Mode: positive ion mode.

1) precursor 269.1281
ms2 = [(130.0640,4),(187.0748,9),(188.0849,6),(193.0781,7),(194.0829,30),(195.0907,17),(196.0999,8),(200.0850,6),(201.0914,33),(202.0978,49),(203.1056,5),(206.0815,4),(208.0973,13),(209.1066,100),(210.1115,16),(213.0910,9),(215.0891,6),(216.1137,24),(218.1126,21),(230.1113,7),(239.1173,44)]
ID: Best formula C16H16N2O2 as [M+H]+; not identified further. Elutes at 7.1 min.
Peak formulas, by exact mass: 239.1173: C15H15N2O+; 216.1137: C14H16O2+•; 209.1066: C14H13N2+; 208.0973: C14H12N2+•; 203.1056: C13H15O2+; 202.0978: C13H14O2+•; 195.0907: C13H11N2+; 194.0829: C13H10N2+•; 187.0748: C12H11O2+; 130.0640: C9H8N+

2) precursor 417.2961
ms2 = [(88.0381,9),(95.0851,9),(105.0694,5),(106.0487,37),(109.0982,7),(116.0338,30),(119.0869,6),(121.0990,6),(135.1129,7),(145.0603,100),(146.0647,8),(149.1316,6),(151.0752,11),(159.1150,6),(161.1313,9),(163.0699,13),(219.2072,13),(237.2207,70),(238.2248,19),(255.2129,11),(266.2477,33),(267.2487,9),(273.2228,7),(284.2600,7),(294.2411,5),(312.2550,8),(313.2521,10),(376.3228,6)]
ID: C21H41N2O6+; most likely C21H40N2O6 as [M+H]+. No structure assigned. Class: Carboxylic acids and derivatives. (p = 0.93). Elutes at 6.1 min.
Peak formulas, by exact mass: 294.2411: C18H32NO2+; 237.2207: C16H29O+; 163.0699: C5H11N2O4+; 161.1313: C12H17+; 159.1150: C12H15+; 149.1316: C11H17+; 145.0603: C5H9N2O3+; 116.0338: C4H6NO3+; 106.0487: C3H8NO3+; 105.0694: C8H9+; 95.0851: C7H11+; 88.0381: C3H6NO2+
Possible structures for C21H40N2O6 [M+H]+ (probability): CCCCCCCCCCCCCC(O)CC(=O)NCC(=O)NC(CO)C(=O)O (in silico) (0.13); CC(C)CCCCCCCCCCC(O)CC(=O)NCC(=O)NC(CO)C(=O)O (in silico) (0.07); none of these (0.80)

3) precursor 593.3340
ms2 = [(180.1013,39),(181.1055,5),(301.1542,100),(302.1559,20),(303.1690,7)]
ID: Ion formula C33H45N4O6+; adduct and structure open. Class: Tetrapyrroles and derivatives. (p = 1.00). Elutes at 6.6 min.
Peak formulas, by exact mass: 303.1690: C17H23N2O3+; 301.1542: C20H19N3+•; 180.1013: C10H14NO2+

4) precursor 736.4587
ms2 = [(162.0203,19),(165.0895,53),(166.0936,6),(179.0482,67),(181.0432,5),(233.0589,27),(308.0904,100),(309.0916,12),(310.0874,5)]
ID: Ion formula C39H66N3O8S+; adduct and structure open. (p = 0.96). Elutes at 8.0 min.
Peak formulas, by exact mass: 310.0874: C18H16NO2S+; 233.0589: C16H9O2+; 181.0432: C4H9N2O6+; 179.0482: C13H7O+; 165.0895: C10H13O2+; 162.0203: C5H8NO3S+

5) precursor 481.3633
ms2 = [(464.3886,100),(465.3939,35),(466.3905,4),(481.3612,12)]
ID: No confident match or formula. Elutes at 7.5 min.

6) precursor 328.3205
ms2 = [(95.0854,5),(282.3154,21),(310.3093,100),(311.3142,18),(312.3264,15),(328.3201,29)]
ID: Ion formula C20H42NO2+; adduct and structure open. (p = 0.99). Elutes at 6.7 min.
Peak formulas, by exact mass: 328.3201: C20H42NO2+ precursor; 310.3093: C20H40NO+; 95.0854: C7H11+
Possible structures for C20H41NO2 [M+H]+ (probability): N,N-Dimethylsphingosine, CCCCCCCCCCCCCC=CC(O)C(CO)N(C)C (0.10); none of these (0.90)

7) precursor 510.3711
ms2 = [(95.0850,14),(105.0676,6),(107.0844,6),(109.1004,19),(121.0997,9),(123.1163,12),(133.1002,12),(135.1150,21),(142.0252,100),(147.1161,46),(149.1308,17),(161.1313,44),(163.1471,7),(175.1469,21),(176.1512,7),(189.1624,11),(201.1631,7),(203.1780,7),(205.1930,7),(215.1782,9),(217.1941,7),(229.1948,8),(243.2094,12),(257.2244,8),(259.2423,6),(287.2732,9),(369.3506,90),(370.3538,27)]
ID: C29H52NO4P, [M+H]+, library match (level 2). SMILES C12CCC3(C)C(C(C)CCCC(C)C)CCC3C1CC=C1CC(OP(=O)(O)OCCN)CCC12C. Elutes at 7.9 min.
Peak formulas, by exact mass: 369.3506: C27H45+ (*C1CCC2(C)C(=CCC3C2CCC2(C)C(C(C)CCCC(C)C)CCC32)C1); 257.2244: C19H29+; 243.2094: C18H27+; 217.1941: C16H25+; 215.1782: C16H23+; 203.1780: C15H23+; 201.1631: C15H21+; 189.1624: C14H21+; 175.1469: C13H19+; 163.1471: C12H19+; 161.1313: C12H17+; 149.1308: C11H17+; 147.1161: C11H15+; 142.0252: C2H9NO4P+; 135.1150: C10H15+; 133.1002: C10H13+; 123.1163: C9H15+; 121.0997: C9H13+; 109.1004: C8H13+; 107.0844: C8H11+; 95.0850: C7H11+

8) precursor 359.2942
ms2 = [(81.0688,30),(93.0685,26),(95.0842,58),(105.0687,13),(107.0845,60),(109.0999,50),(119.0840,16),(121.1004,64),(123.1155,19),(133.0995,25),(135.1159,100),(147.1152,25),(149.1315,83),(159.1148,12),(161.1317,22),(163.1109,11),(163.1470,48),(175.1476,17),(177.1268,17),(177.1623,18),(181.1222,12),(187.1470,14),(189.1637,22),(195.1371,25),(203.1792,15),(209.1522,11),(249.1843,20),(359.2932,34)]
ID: Ion formula C24H39O2+; adduct and structure open. Class: Steroids and steroid derivatives. (p = 1.00). Elutes at 6.8 min.
Peak formulas, by exact mass: 359.2932: C24H39O2+ precursor; 249.1843: C16H25O2+; 209.1522: C13H21O2+; 195.1371: C12H19O2+; 187.1470: C14H19+; 177.1623: C13H21+; 177.1268: C12H17O+; 175.1476: C13H19+; 163.1470: C12H19+; 163.1109: C11H15O+; 161.1317: C12H17+; 159.1148: C12H15+; 149.1315: C11H17+; 147.1152: C11H15+; 135.1159: C10H15+; 133.0995: C10H13+; 123.1155: C9H15+; 121.1004: C9H13+; 119.0840: C9H11+; 109.0999: C8H13+; 107.0845: C8H11+; 105.0687: C8H9+; 95.0842: C7H11+; 93.0685: C7H9+; 81.0688: C6H9+

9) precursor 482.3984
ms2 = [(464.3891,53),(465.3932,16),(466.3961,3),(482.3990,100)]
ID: Unassigned. Elutes at 7.6 min.

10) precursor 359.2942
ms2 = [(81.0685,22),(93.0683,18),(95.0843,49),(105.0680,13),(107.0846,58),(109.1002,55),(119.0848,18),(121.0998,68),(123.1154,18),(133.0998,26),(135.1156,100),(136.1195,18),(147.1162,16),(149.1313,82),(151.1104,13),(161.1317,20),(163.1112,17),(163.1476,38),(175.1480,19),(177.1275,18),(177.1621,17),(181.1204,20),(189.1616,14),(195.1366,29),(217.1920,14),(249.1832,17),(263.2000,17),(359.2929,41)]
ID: Ion formula C24H39O2+; adduct and structure open. Class: Steroids and steroid derivatives. (p = 1.00). Elutes at 6.7 min.
Peak formulas, by exact mass: 359.2929: C24H39O2+ precursor; 263.2000: C17H27O2+; 249.1832: C16H25O2+; 195.1366: C12H19O2+; 189.1616: C14H21+; 181.1204: C11H17O2+; 177.1621: C13H21+; 163.1476: C12H19+; 163.1112: C11H15O+; 161.1317: C12H17+; 151.1104: C10H15O+; 149.1313: C11H17+; 147.1162: C11H15+; 135.1156: C10H15+; 133.0998: C10H13+; 123.1154: C9H15+; 121.0998: C9H13+; 119.0848: C9H11+; 109.1002: C8H13+; 107.0846: C8H11+; 95.0843: C7H11+; 93.0683: C7H9+; 81.0685: C6H9+

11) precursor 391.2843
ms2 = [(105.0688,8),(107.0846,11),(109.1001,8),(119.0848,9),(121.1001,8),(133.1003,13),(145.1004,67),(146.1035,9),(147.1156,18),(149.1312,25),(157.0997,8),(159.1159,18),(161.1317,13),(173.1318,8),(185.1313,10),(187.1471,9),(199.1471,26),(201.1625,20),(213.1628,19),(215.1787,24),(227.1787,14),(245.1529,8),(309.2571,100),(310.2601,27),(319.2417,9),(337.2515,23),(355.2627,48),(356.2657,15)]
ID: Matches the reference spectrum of 12-Ketolithocholic acid. Formula C24H38O4, ion [M+H]+, structure C1(=O)CC2C(CCC3CC(O)CCC32C)C2CCC(C(C)CCC(=O)O)C12C. A positional isomer or stereoisomer could give the same spectrum. (Lipids and lipid-like molecules > Steroids and steroid derivatives). Elutes at 5.6 min.
Peak formulas, by exact mass: 337.2515: C24H33O+; 245.1529: C16H21O2+; 227.1787: C17H23+; 215.1787: C16H23+; 213.1628: C16H21+; 201.1625: C15H21+; 199.1471: C15H19+; 187.1471: C14H19+; 185.1313: C14H17+; 173.1318: C13H17+; 161.1317: C12H17+; 159.1159: C12H15+; 157.0997: C12H13+; 149.1312: C11H17+; 147.1156: C11H15+; 145.1004: C11H13+; 133.1003: C10H13+; 121.1001: C9H13+; 119.0848: C9H11+; 109.1001: C8H13+; 107.0846: C8H11+; 105.0688: C8H9+

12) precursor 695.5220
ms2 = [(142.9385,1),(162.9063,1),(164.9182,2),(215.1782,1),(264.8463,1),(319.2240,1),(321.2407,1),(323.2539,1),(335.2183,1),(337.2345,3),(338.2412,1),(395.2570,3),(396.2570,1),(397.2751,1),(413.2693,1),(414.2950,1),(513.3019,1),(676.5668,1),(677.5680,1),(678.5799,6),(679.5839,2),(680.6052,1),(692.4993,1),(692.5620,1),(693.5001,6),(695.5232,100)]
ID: Not annotated. Elutes at 9.3 min.

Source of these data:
Source: Homo sapiens
MS platform: maXis
Preparation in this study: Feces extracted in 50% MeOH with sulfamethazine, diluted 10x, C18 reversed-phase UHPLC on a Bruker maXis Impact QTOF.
Run details: extract: 50% methanol; treatment: no buffer; method: C18 RP-UHPLC, Bruker maXis Impact; material: feces; clinical group: HIV infection with opioid and methamphetamine addiction
Study: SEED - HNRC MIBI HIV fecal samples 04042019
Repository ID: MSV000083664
